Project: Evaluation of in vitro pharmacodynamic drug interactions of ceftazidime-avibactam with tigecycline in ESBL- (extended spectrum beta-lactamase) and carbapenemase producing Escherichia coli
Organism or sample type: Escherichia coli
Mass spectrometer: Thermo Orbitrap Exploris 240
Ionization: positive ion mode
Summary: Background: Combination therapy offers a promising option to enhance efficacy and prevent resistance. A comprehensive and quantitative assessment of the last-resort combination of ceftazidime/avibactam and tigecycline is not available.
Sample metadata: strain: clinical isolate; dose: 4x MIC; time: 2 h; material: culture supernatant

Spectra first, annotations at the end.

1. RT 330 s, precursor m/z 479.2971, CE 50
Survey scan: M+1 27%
[70.0650]=3223 <C4H8N+>
[86.0964]=584 <C5H12N+>
[95.0603]=1295 <C5H7N2+>
[110.0712]=10000 <C5H8N3+>
[138.0662]=424 <C6H8N3O+>
[178.1338]=3452 <C10H16N3+>
[223.1553]=4316 <C11H19N4O+>
[229.1546]=1016 <C11H21N2O3+>
[251.1500]=2072 <C12H19N4O2+>
2. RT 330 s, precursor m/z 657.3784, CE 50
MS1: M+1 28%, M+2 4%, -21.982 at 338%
[128.0320]=625 <C3H7NNaO3+>
[227.1003]=3015 <C8H16N2NaO4+>
[241.1166]=554
[340.1842]=10000 <C14H27N3NaO5+>
[340.2372]=501
3. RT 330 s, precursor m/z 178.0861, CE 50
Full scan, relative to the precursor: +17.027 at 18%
[64.0390]=100 <CH6NO2+>
[77.0385]=143 <C6H5+>
[106.0653]=139 <C7H8N+>
[132.0440]=450 <C8H6NO+>
[132.0805]=228 <C9H10N+>
[134.0967]=297 <C9H12N+>
[150.0921]=159 <C9H12NO+>
[168.0654]=201
[178.0861]=10000 <C10H12NO2+ precursor>
4. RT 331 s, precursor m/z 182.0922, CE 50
[43.0290]=906
[67.0543]=2469 <C5H7+>
[70.0652]=1444 <C4H8N+>
[91.0540]=2742 <C7H7+>
[94.0649]=10000 <C6H8N+>
[95.0489]=1456 <C6H7O+>
[95.0605]=684 <C5H7N2+>
[109.0759]=1046 <C6H9N2+>
[119.0496]=3145
[119.0589]=678
[123.0442]=4111 <C7H7O2+>
[136.0755]=5596
[136.0873]=5181 <C7H10N3+>
[154.0970]=3411 <C7H12N3O+>
[165.0551]=922
[182.0925]=6230 <C8H12N3O2+ precursor>
5. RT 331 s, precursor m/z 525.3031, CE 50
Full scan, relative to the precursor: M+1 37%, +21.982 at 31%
[70.0650]=10000 <C4H8N+>
[72.0807]=685 <C4H10N+>
[127.0863]=2837 <C6H11N2O+>
[155.0816]=2075 <C7H11N2O2+>
[167.0811]=464 <C8H11N2O2+>
[169.1332]=1824 <C9H17N2O+>
[197.1291]=698 <C10H17N2O2+>
[226.1548]=709 <C11H20N3O2+>
[254.1505]=883 <C12H20N3O3+>
[272.1590]=680
6. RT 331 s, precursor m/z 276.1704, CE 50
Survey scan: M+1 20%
[70.0653]=539 <C4H8N+>
[84.0806]=10000 <C5H10N+>
[85.0840]=2649
[91.0541]=6909 <C7H7+>
[112.0760]=953 <C6H10NO+>
[113.0346]=833 <C4H5N2O2+>
[120.0808]=4504 <C8H10N+>
[129.1026]=995 <C6H13N2O+>
[130.0653]=829 <C9H8N+>
[175.0868]=2474 <C10H11N2O+>
[186.1269]=1022 <C13H16N+>
[203.0818]=822 <C11H11N2O2+>
[231.1497]=1981 <C14H19N2O+>
[259.1440]=4941 <C15H19N2O2+>
[276.1690]=1058 <C15H22N3O2+ precursor>
7. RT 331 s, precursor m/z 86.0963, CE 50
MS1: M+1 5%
[41.0385]=2186 <C3H5+>
[43.0542]=605 <C3H7+>
[44.0494]=9136 <C2H6N+>
[57.0572]=1295
[58.0651]=513 <C3H8N+>
[69.0698]=6758 <C5H9+>
[86.0963]=10000 <C5H12N+ precursor>
8. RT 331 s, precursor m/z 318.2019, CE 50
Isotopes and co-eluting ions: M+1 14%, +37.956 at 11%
[55.0542]=627 <C4H7+>
[60.0443]=4211 <C2H6NO+>
[72.0807]=9941 <C4H10N+>
[86.0963]=3425 <C5H12N+>
[87.0551]=1548 <C3H7N2O+>
[114.0910]=1978 <C6H12NO+>
[159.1127]=10000 <C7H15N2O2+>
[173.1287]=2205 <C8H17N2O2+>
9. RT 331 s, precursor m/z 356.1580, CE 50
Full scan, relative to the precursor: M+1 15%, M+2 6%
[70.0652]=2505 <C4H8N+>
[84.0444]=2605 <C4H6NO+>
[84.0813]=2046 <C5H10N+>
[86.0962]=10000 <C5H12N+>
[98.0966]=3616 <C6H12N+>
[116.8606]=1581
[128.8686]=1669
[233.9306]=1881
[356.1599]=2386 <C14H27KN3O5+ precursor>
10. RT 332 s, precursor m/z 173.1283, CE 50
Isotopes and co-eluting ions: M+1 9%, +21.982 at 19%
[42.0338]=1339 <C2H4N+>
[44.0494]=4404 <C2H6N+>
[55.0540]=2428 <C4H7+>
[56.0493]=6074 <C3H6N+>
[58.0650]=3813 <C3H8N+>
[60.0443]=4319 <C2H6NO+>
[69.0697]=1068 <C5H9+>
[70.0652]=1727 <C4H8N+>
[71.0728]=1080
[72.0444]=1251 <C3H6NO+>
[72.0806]=3584 <C4H10N+>
[74.0601]=1654 <C3H8NO+>
[84.0443]=2742 <C4H6NO+>
[86.0963]=7192 <C5H12N+>
[87.0552]=4583 <C3H7N2O+>
[93.0697]=1185 <C7H9+>
[101.0708]=3428 <C4H9N2O+>
[108.0808]=1199 <C7H10N+>
[110.0964]=5029 <C7H12N+>
[112.1122]=1304 <C7H14N+>
[128.1068]=10000 <C7H14NO+>
[173.1290]=1674 <C8H17N2O2+ precursor>
11. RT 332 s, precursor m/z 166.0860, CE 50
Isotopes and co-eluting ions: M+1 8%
[103.0541]=1301 <C8H7+>
[120.0807]=10000 <C8H10N+>
12. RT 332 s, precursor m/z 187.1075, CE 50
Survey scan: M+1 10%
[55.0541]=1001 <C4H7+>
[60.0443]=5308 <C2H6NO+>
[70.0650]=1805 <C4H8N+>
[72.0807]=10000 <C4H10N+>
[86.0962]=651 <C5H12N+>
[87.0551]=805 <C3H7N2O+>
[114.0913]=1534 <C6H12NO+>
[159.1129]=1742 <C7H15N2O2+>

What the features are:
1 (479.2971): Ion formula C23H39N6O5+; adduct and structure open.
2 (657.3784): Ion formula C28H54N6NaO10+; adduct and structure open. Estimated probability 0.98.
3 (178.0861): Ion formula C10H12NO2+; adduct and structure open. Possibly formed in the source. Estimated probability 0.99.
4 (182.0922): Likely formula C8H11N3O2 ([M+H]+, ion C8H12N3O2+). Estimated probability 0.99.
Ranked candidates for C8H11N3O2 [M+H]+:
- 0.31 2-amino-6-propan-2-ylpyrimidine-4-carboxylic acid, CC(C)c1cc(C(=O)O)nc(N)n1
- 0.05 CCCc1cc(C(=O)O)nc(N)n1 (in silico)
- 0.64 other
5 (525.3031): Likely formula C24H40N6O7 ([M+H]+, ion C24H41N6O7+). Estimated probability 0.98.
Ranked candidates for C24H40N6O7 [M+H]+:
- 0.18 CC(C)C(NC(=O)C1CCCN1C(=O)CNC(=O)C(NC(=O)C1CCCN1C(=O)CN)C(C)C)C(=O)O (in silico)
- 0.82 other
6 (276.1704): Likely formula C15H21N3O2 ([M+H]+, ion C15H22N3O2+). Estimated probability 0.96.
Ranked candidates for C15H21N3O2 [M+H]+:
- 0.17 3-(4-aminobutyl)-6-benzylpiperazine-2,5-dione, NCCCCC1NC(=O)C(Cc2ccccc2)NC1=O
- 0.05 CC(C)(N)CC1NC(=O)C(Cc2ccccc2)NC1=O (in silico)
- 0.78 other
7 (86.0963): Ion formula C5H12N+; adduct and structure open.
8 (318.2019): Likely formula C14H27N3O5 ([M+H]+, ion C14H28N3O5+). Estimated probability 0.99.
Ranked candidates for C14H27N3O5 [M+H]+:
- 0.12 Ser-Val-Leu, CC(C)CC(NC(=O)C(NC(=O)C(N)CO)C(C)C)C(=O)O
- 0.06 Ser-Leu-Val, CC(C)CC(NC(=O)C(N)CO)C(=O)NC(C(=O)O)C(C)C
- 0.04 Ser-Val-Ile, CCC(C)C(NC(=O)C(NC(=O)C(N)CO)C(C)C)C(=O)O
- 0.78 other
9 (356.1580): Likely formula C14H27N3O5 ([M+K]+, ion C14H27KN3O5+). This ion alone may not settle the call. Estimated probability 0.90.
10 (173.1283): Ion formula C8H17N2O2+; adduct and structure open. Estimated probability 0.99.
11 (166.0860): Phenylalanine, C9H11NO2, [M+H]+, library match (level 2). SMILES NC(Cc1ccccc1)C(=O)O
12 (187.1075): Ion formula C8H15N2O3+; adduct and structure open. Possibly formed in the source. Estimated probability 1.00.
